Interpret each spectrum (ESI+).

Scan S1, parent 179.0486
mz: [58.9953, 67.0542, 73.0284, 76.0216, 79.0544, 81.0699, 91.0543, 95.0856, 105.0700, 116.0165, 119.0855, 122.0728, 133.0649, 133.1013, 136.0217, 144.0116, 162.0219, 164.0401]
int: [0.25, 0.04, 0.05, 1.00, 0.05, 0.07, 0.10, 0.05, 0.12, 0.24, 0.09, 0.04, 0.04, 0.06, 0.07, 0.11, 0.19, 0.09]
assignment: ["C2H3S+", "C5H7+", null, "C2H6NS+", null, null, null, null, null, "C4H6NOS+ (loss of CH5NO2)", null, null, null, null, null, "C5H6NO2S+ (loss of H2O + NH3)", "C5H8NO3S+ (loss of NH3)", null]
Call: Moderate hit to Cys-gly, NC(CS)C(O)=NCC(=O)O; C5H10N2O3S as [M+H]+. The formula is firmer than the structure. (Organic acids and derivatives > Carboxylic acids and derivatives). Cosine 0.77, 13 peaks. RT 138 s.

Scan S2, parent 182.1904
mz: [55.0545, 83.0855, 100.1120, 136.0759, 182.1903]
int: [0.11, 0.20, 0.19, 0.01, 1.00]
assignment: ["C4H7+", "C6H11+ (loss of C6H13N)", "C6H14N+ (loss of C6H10)", null, "C12H24N+ (precursor)"]
Call: The ion is C12H24N+. Class: Organonitrogen compounds. Estimated probability 1.00. RT 139 s.

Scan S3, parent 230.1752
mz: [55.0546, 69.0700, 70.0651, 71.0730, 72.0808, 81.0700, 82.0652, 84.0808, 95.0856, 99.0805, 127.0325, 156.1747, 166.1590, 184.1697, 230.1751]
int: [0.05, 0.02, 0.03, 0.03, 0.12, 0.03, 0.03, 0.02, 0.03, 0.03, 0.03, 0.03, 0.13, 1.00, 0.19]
assignment: ["C4H7+", null, null, null, "C4H10N+", null, null, null, null, null, null, null, "C11H20N+ (loss of CH2O2 + H2O)", "C11H22NO+ (loss of CH2O2)", "C12H24NO3+ (precursor)"]
Call: Likely formula C12H23NO3 ([M+H]+, ion C12H24NO3+). Estimated probability 0.82. RT 140 s.

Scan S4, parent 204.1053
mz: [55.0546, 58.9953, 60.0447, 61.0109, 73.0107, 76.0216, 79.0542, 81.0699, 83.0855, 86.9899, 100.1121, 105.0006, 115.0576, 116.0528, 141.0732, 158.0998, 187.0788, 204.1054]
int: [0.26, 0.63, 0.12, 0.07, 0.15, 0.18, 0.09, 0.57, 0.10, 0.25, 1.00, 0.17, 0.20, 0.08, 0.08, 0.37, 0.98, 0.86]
assignment: ["C4H7+", "C2H3S+", "C2H6NO+", "C2H5S+", "C3H5S+", "C2H6NS+", "C6H7+", "C6H9+", "C6H11+", "C3H3OS+", "C6H14N+", "C3H5O2S+ (loss of C6H13N)", "C6H11S+ (loss of C3H7NO2)", "C5H10NS+ (loss of C4H8O2)", "C8H13S+ (loss of CH5NO2)", "C8H16NS+ (loss of CH2O2)", "C9H15O2S+ (loss of NH3)", "C9H18NO2S+ (precursor)"]
Call: Likely formula C9H17NO2S ([M+H]+, ion C9H18NO2S+). Class: Carboxylic acids and derivatives. Estimated probability 1.00. RT 140 s.
Ranked candidates for C9H17NO2S [M+H]+: 0.27 2-pentyl-1,3-thiazolidine-4-carboxylic acid, CCCCCC1NC(C(=O)O)CS1; 0.12 2-pentan-2-yl-1,3-thiazolidine-4-carboxylic acid, CCCC(C)C1NC(C(=O)O)CS1; 0.04 CC(C)CCC1NC(C(=O)O)CS1 (in silico); 0.03 CCC(C)CC1NC(C(=O)O)CS1 (in silico); 0.54 not listed

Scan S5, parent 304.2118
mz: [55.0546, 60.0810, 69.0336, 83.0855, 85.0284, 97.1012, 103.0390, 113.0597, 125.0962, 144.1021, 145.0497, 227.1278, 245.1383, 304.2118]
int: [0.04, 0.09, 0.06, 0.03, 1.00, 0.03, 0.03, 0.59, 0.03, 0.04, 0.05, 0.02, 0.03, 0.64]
assignment: ["C4H7+", "C3H10N+", "C4H5O+", null, "C4H5O2+", null, null, "C6H9O2+", null, null, "C6H9O4+", null, null, "C15H30NO5+ (precursor)"]
Call: Fragments are those of a acylcarnitine. Mass fits CAR 8:0;O, C15H29NO5, as [M+H]+. The places of the oxygens and of any double bond are not determined. RT 140 s.

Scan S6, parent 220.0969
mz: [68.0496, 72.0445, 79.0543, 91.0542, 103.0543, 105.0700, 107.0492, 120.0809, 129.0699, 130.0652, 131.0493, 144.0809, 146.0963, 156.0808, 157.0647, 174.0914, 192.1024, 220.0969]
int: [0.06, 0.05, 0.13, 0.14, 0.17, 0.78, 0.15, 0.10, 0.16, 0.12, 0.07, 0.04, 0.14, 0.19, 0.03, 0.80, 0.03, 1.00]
assignment: ["C4H6N+", "C3H6NO+", "C6H7+", "C7H7+", "C8H7+", "C8H9+", "C7H7O+", "C8H10N+", "C10H9+ (loss of C2H5NO3)", "C9H8N+ (loss of C3H6O3)", "C9H7O+ (loss of C3H7NO2)", "C10H10N+ (loss of C2H4O3)", "C10H12N+ (loss of C2H2O3)", "C11H10N+ (loss of CH2O2 + H2O)", null, "C11H12NO+ (loss of CH2O2)", null, "C12H14NO3+ (precursor)"]
Call: The ion is C12H14NO3+. Estimated probability 0.99. RT 141 s.

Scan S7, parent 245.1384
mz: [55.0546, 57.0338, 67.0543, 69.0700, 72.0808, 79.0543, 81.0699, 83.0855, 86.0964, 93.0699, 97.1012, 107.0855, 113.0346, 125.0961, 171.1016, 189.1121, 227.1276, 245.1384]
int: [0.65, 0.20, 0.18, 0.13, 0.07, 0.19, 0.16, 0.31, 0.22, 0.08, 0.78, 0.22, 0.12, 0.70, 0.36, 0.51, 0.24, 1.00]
assignment: ["C4H7+", "C3H5O+", "C5H7+", "C5H9+", null, "C6H7+", "C6H9+", "C6H11+", null, "C7H9+", "C7H13+", "C8H11+", null, "C8H13O+", "C9H15O3+ (loss of C3H6O2)", "C9H17O4+ (loss of C3H4O)", "C12H19O4+ (loss of H2O)", "C12H21O5+ (precursor)"]
Call: Level 4: C12H20O5 | [M+H]+. RT 141 s.

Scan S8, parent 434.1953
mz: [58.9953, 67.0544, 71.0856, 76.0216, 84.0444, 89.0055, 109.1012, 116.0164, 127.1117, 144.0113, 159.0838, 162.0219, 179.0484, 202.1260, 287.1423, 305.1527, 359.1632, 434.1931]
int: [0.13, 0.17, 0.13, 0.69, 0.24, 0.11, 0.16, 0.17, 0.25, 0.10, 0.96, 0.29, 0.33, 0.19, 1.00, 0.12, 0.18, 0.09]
assignment: ["C2H3S+", "C5H7+", "C5H11+", "C2H6NS+", "C4H6NO+", "C3H5OS+", "C8H13+", "C4H6NOS+", "C8H15O+", "C5H6NO2S+", "C8H15OS+", "C5H8NO3S+", null, "C10H20NOS+", "C13H23N2O3S+", "C13H25N2O4S+", "C16H27N2O5S+ (loss of C2H5NO2)", "C18H32N3O7S+ (precursor)"]
Call: Likely formula C18H31N3O7S ([M+H]+, ion C18H32N3O7S+). Class: Carboxylic acids and derivatives. Estimated probability 0.97. RT 141 s.
Ranked candidates for C18H31N3O7S [M+H]+: 0.21 CCCCCC(=O)CCSCC(NC(=O)CCC(N)C(=O)O)C(=O)NCC(=O)O (in silico); 0.79 not listed

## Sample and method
Organism or sample type: Mus musculus
Instrument: Q Exactive
Preparation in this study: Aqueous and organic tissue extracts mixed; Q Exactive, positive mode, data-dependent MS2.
Run details: extract: aqueous and organic extracts mixed; method: Q Exactive, positive mode, ddMS2; material: oesophagus tissue
Project: Mice GIMap Oesophagus Positive
Accession: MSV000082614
